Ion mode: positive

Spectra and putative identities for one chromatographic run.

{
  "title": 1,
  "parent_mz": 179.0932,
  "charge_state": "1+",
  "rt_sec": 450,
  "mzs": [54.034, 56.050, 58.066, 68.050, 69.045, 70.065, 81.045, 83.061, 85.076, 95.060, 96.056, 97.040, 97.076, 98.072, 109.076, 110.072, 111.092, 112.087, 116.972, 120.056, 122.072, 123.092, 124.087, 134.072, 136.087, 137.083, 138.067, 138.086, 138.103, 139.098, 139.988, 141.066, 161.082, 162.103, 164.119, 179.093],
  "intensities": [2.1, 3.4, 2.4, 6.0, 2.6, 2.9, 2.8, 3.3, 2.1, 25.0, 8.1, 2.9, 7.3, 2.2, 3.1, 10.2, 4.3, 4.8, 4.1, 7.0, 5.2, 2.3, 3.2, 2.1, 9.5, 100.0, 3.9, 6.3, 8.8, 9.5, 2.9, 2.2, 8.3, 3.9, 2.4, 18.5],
  "annotation": ["", "", "", "C4H6N+", "", "", "", "", "", "C5H7N2+", "C4H6N3+", "", "C5H9N2+", "", "", "C5H8N3+", "C6H11N2+", "C5H10N3+", "", "C6H6N3+", "C6H8N3+", "", "", "", "C7H10N3+", "C6H9N4+", "", "", "", "", "", "", "C8H9N4+", "", "", "C8H11N4O+ (precursor)"]
}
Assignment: The ion is C8H11N4O+. Confidence 0.96.

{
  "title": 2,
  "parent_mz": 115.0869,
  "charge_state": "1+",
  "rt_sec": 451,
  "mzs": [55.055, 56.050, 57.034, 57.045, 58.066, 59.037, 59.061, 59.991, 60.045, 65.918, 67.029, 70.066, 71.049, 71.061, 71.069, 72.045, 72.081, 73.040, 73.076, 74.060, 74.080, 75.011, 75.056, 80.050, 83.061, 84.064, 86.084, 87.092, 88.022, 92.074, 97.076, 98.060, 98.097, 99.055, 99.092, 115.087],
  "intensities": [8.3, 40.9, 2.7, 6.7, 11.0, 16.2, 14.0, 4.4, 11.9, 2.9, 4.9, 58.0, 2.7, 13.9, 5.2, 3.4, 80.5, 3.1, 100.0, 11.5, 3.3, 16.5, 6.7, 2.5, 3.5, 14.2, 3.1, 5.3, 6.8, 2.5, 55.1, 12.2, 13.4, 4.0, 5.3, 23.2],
  "annotation": ["C4H7+", "C3H6N+", "", "C2H5N2+", "C3H8N+", "", "C2H7N2+", "", "C2H6NO+", "", "C3H3N2+", "C4H8N+", "", "C3H7N2+", "", "", "C4H10N+", "", "C3H9N2+", "C3H8NO+", "", "", "C2H7N2O+", "", "", "", "", "C4H11N2+", "", "", "C5H9N2+", "C5H8NO+", "", "", "", "C5H11N2O+ (precursor)"]
}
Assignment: Ion C5H11N2O+, likely [M+H]+ of C5H10N2O; structure open. Confidence 0.90.

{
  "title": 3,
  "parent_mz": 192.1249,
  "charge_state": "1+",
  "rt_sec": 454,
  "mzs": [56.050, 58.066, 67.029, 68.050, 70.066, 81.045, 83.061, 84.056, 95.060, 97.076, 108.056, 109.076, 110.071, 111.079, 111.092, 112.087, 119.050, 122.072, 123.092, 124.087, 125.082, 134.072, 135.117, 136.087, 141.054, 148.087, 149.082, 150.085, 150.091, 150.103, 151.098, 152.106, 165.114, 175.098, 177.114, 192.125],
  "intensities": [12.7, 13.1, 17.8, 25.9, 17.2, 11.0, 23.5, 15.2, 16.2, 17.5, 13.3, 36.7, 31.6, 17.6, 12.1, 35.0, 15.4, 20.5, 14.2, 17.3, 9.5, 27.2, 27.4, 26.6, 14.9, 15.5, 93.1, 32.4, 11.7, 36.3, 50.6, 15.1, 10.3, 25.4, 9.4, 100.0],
  "annotation": ["C3H6N+", "C3H8N+", "C3H3N2+", "C4H6N+", "C4H8N+", "C4H5N2+", "C4H7N2+", "C3H6N3+", "C5H7N2+", "C5H9N2+", "C5H6N3+", "C6H9N2+", "C5H8N3+", "", "C6H11N2+", "C5H10N3+", "", "C6H8N3+", "C7H11N2+", "C6H10N3+", "C5H9N4+", "C7H8N3+", "", "C7H10N3+", "", "C8H10N3+", "C7H9N4+", "", "C7H10N4+•", "C8H12N3+", "C7H11N4+", "C7H12N4+•", "C8H13N4+", "C9H11N4+", "", "C9H14N5+ (precursor)"]
}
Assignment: Best ion formula, uncertain: C9H14N5+. Confidence 0.88.

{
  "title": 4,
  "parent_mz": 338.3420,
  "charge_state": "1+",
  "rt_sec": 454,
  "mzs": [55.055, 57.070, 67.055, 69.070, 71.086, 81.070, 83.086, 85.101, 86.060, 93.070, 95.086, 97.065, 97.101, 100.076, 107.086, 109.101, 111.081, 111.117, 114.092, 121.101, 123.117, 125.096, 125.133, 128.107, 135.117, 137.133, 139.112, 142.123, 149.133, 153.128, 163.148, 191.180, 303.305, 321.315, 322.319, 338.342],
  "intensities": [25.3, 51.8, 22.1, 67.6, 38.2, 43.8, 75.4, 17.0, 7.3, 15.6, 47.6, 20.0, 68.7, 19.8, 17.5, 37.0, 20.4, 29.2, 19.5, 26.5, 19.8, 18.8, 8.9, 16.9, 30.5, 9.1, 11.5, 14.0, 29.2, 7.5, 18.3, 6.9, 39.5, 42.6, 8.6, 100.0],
  "annotation": ["C4H7+", "C4H9+", "C5H7+", "C5H9+", "C5H11+", "C6H9+", "C6H11+", "C6H13+", "C4H8NO+", "C7H9+", "C7H11+", "C6H9O+", "C7H13+", "C5H10NO+", "C8H11+", "C8H13+", "C7H11O+", "C8H15+", "C6H12NO+", "C9H13+", "C9H15+", "C8H13O+", "C9H17+", "C7H14NO+", "C10H15+", "C10H17+", "C9H15O+", "C8H16NO+", "C11H17+", "", "C12H19+", "", "C22H39+", "C22H41O+", "", "C22H44NO+ (precursor)"]
}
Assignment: [M+H]+ of FA 22:1 amide, C22H43NO; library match, given at the level the spectrum supports.

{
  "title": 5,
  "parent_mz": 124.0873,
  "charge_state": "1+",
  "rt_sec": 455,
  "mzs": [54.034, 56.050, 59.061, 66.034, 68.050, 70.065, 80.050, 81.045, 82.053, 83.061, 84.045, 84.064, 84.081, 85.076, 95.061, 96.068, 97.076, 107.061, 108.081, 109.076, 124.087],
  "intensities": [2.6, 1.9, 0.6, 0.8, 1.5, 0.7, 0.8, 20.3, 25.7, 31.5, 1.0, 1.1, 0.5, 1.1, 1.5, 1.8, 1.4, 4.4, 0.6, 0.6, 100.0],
  "annotation": ["C3H4N+", "C3H6N+", "", "", "C4H6N+", "", "", "C4H5N2+", "", "C4H7N2+", "", "", "", "", "C5H7N2+", "", "C5H9N2+", "C6H7N2+", "", "", "C6H10N3+ (precursor)"]
}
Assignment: The ion is C6H10N3+. Confidence 1.00.

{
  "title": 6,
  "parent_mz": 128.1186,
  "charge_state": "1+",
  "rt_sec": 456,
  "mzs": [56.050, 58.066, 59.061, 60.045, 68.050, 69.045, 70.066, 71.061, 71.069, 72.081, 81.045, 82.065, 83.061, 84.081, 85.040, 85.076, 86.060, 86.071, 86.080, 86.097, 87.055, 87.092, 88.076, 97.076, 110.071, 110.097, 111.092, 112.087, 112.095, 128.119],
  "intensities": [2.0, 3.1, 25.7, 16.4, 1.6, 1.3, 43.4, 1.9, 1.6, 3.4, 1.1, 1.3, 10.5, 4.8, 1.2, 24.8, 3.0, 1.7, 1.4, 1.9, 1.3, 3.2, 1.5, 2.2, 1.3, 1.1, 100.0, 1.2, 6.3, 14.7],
  "annotation": ["", "", "C2H7N2+", "", "", "", "C4H8N+", "", "", "", "", "", "C4H7N2+", "C5H10N+", "", "C4H9N2+", "", "", "", "", "", "", "", "", "", "", "C6H11N2+", "", "", "C6H14N3+ (precursor)"]
}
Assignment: The ion is C6H14N3+. Confidence 1.00.
Structure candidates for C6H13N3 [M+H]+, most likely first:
  2-(2-methyl-4,5-dihydroimidazol-1-yl)ethanamine, CC1=NCCN1CCN (10%)
  other (90%)

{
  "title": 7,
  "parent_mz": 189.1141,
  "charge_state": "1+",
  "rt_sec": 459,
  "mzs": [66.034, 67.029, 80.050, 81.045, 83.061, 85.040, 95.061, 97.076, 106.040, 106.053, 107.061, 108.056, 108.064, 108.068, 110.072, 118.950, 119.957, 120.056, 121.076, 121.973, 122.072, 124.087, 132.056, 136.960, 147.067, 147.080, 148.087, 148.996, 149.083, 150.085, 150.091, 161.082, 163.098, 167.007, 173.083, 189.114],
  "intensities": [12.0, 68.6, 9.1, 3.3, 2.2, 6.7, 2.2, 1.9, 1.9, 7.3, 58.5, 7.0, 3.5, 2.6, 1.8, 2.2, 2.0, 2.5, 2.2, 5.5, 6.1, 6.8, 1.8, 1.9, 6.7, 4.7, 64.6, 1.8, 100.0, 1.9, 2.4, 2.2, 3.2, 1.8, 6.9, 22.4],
  "annotation": ["C4H4N+", "C3H3N2+", "C5H6N+", "", "", "", "", "", "", "", "C6H7N2+", "C5H6N3+", "", "", "", "", "", "", "", "", "C6H8N3+", "C6H10N3+", "", "", "C7H7N4+", "", "C8H10N3+", "", "C7H9N4+", "", "", "", "", "", "C9H9N4+", "C10H13N4+ (precursor)"]
}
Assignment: Best ion formula, uncertain: C10H13N4+. Confidence 0.69.

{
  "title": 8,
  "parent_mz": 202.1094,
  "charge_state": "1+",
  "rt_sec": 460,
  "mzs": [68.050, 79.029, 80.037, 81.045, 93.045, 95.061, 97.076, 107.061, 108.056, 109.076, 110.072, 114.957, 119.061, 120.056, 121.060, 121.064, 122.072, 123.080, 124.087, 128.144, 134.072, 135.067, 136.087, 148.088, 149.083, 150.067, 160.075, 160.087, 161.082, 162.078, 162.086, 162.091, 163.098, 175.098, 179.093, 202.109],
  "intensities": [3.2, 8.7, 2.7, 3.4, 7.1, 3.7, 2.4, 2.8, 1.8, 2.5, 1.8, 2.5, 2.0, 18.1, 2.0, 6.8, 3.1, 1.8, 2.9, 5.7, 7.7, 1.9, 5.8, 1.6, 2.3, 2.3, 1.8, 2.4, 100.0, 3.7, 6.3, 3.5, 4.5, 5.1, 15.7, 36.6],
  "annotation": ["", "C4H3N2+", "", "", "C5H5N2+", "", "", "", "", "", "", "", "", "C6H6N3+", "", "", "", "", "", "", "C7H8N3+", "", "C7H10N3+", "", "", "", "", "", "C8H9N4+", "", "", "", "C8H11N4+", "C9H11N4+", "", "C10H12N5+ (precursor)"]
}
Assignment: The ion is C10H12N5+. Confidence 0.99.

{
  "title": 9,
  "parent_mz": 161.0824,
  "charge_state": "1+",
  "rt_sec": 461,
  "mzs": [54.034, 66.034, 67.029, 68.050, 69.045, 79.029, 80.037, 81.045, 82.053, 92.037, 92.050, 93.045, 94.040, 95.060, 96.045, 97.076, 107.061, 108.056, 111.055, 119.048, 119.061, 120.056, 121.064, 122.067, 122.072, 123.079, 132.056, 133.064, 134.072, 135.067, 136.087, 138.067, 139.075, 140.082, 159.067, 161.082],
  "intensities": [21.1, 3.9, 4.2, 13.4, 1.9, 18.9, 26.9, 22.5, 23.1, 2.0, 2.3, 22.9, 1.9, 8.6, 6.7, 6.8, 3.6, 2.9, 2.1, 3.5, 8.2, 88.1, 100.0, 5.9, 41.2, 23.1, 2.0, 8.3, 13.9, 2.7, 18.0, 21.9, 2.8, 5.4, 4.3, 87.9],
  "annotation": ["C3H4N+", "", "C3H3N2+", "C4H6N+", "", "C4H3N2+", "C4H4N2+•", "C4H5N2+", "", "", "", "C5H5N2+", "", "C5H7N2+", "", "", "", "", "", "", "C7H7N2+", "C6H6N3+", "C6H7N3+•", "", "C6H8N3+", "", "", "", "C7H8N3+", "", "", "", "", "", "", "C8H9N4+ (precursor)"]
}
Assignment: The ion is C8H9N4+. Confidence 1.00.

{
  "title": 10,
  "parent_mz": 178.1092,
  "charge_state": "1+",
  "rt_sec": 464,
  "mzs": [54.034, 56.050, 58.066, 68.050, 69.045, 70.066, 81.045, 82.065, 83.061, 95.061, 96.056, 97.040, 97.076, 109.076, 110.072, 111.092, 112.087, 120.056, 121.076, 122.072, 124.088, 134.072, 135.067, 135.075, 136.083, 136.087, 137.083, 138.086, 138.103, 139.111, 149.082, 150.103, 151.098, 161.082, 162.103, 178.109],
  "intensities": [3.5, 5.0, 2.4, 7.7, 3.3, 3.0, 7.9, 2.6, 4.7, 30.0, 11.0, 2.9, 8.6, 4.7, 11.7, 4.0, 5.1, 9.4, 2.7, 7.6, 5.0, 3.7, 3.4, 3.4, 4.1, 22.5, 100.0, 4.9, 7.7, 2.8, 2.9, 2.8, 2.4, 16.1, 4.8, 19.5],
  "annotation": ["", "C3H6N+", "", "C4H6N+", "", "", "C4H5N2+", "", "C4H7N2+", "C5H7N2+", "C4H6N3+", "", "C5H9N2+", "C6H9N2+", "C5H8N3+", "C6H11N2+", "C5H10N3+", "C6H6N3+", "", "C6H8N3+", "C6H10N3+", "", "", "", "", "C7H10N3+", "C6H9N4+", "", "C7H12N3+", "", "", "", "", "C8H9N4+", "", "C8H12N5+ (precursor)"]
}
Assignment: The ion is C8H12N5+. Confidence 1.00.

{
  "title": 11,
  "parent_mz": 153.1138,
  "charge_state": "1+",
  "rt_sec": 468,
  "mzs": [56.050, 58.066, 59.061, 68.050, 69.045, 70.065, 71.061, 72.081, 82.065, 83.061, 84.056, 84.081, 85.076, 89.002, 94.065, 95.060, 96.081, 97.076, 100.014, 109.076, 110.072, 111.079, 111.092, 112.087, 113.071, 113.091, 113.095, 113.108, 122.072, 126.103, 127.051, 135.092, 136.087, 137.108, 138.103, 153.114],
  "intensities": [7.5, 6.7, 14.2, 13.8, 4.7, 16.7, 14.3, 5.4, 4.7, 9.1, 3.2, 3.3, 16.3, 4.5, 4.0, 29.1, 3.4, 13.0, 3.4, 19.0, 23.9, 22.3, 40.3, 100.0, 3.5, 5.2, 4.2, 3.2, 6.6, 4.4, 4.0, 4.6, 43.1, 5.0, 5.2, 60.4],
  "annotation": ["C3H6N+", "C3H8N+", "C2H7N2+", "C4H6N+", "C3H5N2+", "C4H8N+", "C3H7N2+", "C4H10N+", "C5H8N+", "C4H7N2+", "", "", "C4H9N2+", "", "", "C5H7N2+", "", "C5H9N2+", "", "C6H9N2+", "C5H8N3+", "", "C6H11N2+", "C5H10N3+", "", "", "", "", "C6H8N3+", "C6H12N3+", "", "", "C7H10N3+", "", "", "C7H13N4+ (precursor)"]
}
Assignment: The ion is C7H13N4+. Confidence 1.00.

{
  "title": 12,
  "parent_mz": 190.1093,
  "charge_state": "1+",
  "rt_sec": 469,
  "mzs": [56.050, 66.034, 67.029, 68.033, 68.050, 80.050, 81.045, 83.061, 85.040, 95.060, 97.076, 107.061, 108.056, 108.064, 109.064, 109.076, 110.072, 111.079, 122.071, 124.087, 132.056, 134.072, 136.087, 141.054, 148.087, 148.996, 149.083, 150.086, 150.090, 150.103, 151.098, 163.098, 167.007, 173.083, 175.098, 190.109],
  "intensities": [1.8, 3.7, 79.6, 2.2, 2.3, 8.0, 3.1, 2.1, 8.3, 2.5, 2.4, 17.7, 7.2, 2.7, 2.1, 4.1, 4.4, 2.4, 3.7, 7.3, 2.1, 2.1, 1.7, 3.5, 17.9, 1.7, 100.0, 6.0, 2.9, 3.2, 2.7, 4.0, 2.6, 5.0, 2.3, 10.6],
  "annotation": ["", "", "C3H3N2+", "", "", "C5H6N+", "", "", "", "", "", "C6H7N2+", "C5H6N3+", "", "", "C6H9N2+", "C5H8N3+", "", "", "C6H10N3+", "", "", "", "", "C8H10N3+", "", "C7H9N4+", "", "", "", "", "", "", "C9H9N4+", "", "C9H12N5+ (precursor)"]
}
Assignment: The ion is C9H12N5+. Confidence 0.99.

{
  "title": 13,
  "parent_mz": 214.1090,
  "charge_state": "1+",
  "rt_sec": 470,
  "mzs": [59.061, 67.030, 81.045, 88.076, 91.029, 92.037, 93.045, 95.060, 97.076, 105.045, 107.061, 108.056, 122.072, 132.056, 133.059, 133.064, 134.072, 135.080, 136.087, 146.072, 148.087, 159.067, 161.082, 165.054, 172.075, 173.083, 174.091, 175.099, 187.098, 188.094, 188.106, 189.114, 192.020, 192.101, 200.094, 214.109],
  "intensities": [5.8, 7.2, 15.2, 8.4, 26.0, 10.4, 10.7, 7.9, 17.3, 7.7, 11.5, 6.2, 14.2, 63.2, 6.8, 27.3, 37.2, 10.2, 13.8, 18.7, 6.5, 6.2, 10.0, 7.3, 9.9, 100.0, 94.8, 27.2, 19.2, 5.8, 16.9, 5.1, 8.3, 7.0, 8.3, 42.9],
  "annotation": ["C2H7N2+", "C3H3N2+", "C4H5N2+", "", "C5H3N2+", "C5H4N2+•", "C5H5N2+", "C5H7N2+", "C5H9N2+", "C6H5N2+", "C6H7N2+", "C5H6N3+", "C6H8N3+", "C7H6N3+", "", "C7H7N3+•", "C7H8N3+", "C7H9N3+•", "C7H10N3+", "C8H8N3+", "C8H10N3+", "C8H7N4+", "C8H9N4+", "", "", "C9H9N4+", "C9H10N4+•", "C9H11N4+", "C10H11N4+", "C9H10N5+", "C10H12N4+•", "", "", "", "C10H10N5+", "C11H12N5+ (precursor)"]
}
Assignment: The ion is C11H12N5+. Confidence 0.96.

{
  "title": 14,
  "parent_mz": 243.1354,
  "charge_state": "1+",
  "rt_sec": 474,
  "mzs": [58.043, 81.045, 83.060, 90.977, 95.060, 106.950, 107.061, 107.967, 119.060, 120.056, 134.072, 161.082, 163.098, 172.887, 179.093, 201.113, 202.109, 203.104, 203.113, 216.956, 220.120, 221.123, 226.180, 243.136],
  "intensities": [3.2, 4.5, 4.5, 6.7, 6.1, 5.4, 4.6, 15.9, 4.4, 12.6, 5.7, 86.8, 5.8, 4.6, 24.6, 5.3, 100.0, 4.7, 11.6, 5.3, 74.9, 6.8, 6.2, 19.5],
  "annotation": ["", "C4H5N2+", "C4H7N2+", "", "C5H7N2+", "", "C6H7N2+", "", "C7H7N2+", "C6H6N3+", "C7H8N3+", "C8H9N4+", "C8H11N4+", "", "", "C11H13N4+", "C10H12N5+", "C9H11N6+", "", "", "", "", "", "C12H15N6+ (precursor)"]
}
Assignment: The ion is C12H15N6+. This ion alone may not settle the call. Confidence 0.97.

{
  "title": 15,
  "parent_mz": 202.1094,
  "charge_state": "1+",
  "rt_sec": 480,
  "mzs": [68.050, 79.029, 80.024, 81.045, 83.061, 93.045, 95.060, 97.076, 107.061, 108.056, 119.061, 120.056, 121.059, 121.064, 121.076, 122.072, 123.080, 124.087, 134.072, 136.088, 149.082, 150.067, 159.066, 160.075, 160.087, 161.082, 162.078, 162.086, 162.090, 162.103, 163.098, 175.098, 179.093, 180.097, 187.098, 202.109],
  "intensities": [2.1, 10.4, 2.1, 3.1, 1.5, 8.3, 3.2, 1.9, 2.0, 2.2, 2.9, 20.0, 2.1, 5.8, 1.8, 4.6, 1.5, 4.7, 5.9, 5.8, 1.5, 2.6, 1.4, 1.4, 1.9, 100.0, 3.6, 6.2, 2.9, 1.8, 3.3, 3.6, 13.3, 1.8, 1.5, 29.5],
  "annotation": ["", "C4H3N2+", "", "", "", "C5H5N2+", "", "", "", "", "", "C6H6N3+", "", "", "", "C6H8N3+", "", "C6H10N3+", "C7H8N3+", "C7H10N3+", "", "", "", "", "", "C8H9N4+", "", "", "", "", "", "", "", "", "", "C10H12N5+ (precursor)"]
}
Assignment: The ion is C10H12N5+. Confidence 0.99.

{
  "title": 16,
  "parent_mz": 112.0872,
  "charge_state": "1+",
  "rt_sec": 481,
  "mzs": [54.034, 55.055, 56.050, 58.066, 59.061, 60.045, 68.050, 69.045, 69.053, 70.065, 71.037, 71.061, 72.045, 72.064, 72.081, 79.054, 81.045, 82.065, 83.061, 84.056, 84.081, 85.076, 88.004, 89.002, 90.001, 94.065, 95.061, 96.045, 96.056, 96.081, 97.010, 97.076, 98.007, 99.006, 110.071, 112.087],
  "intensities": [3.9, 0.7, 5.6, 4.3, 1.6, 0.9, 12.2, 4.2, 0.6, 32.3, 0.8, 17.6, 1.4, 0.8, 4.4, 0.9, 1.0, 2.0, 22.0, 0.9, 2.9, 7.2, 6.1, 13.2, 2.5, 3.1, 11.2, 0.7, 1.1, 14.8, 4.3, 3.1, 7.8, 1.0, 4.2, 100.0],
  "annotation": ["C3H4N+", "", "C3H6N+", "C3H8N+", "C2H7N2+", "", "C4H6N+", "C3H5N2+", "", "C4H8N+", "", "C3H7N2+", "", "", "C4H10N+", "", "", "", "C4H7N2+", "", "", "C4H9N2+", "", "", "", "", "C5H7N2+", "", "", "", "", "", "", "", "", "C5H10N3+ (precursor)"]
}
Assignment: The ion is C5H10N3+. Confidence 1.00.

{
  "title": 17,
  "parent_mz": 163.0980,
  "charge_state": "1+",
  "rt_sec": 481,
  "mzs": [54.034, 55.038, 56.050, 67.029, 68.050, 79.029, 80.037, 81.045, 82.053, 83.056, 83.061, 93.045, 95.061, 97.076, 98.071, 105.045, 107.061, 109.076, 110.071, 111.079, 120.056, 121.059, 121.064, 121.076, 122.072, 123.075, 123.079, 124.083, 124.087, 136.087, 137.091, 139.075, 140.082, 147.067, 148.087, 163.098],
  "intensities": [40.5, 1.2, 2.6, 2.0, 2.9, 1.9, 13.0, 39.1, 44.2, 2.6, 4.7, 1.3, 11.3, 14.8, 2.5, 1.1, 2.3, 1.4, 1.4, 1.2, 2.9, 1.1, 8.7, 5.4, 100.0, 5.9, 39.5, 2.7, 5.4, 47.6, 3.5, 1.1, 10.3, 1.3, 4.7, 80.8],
  "annotation": ["C3H4N+", "", "", "", "", "", "C4H4N2+•", "C4H5N2+", "", "", "C4H7N2+", "", "C5H7N2+", "C5H9N2+", "", "", "", "", "", "", "", "", "", "C7H9N2+", "C6H8N3+", "", "C6H9N3+•", "", "C6H10N3+", "C7H10N3+", "", "", "", "", "", "C8H11N4+ (precursor)"]
}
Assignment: The ion is C8H11N4+. Confidence 1.00.

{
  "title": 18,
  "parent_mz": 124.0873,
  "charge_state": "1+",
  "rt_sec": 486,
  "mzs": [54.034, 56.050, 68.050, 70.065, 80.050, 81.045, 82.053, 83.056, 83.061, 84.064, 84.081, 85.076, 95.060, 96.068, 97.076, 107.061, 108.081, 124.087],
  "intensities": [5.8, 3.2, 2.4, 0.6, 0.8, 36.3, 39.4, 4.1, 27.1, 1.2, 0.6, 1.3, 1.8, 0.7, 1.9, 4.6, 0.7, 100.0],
  "annotation": ["C3H4N+", "C3H6N+", "C4H6N+", "", "", "C4H5N2+", "", "", "C4H7N2+", "", "", "", "C5H7N2+", "", "C5H9N2+", "C6H7N2+", "", "C6H10N3+ (precursor)"]
}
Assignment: The ion is C6H10N3+. Confidence 1.00.
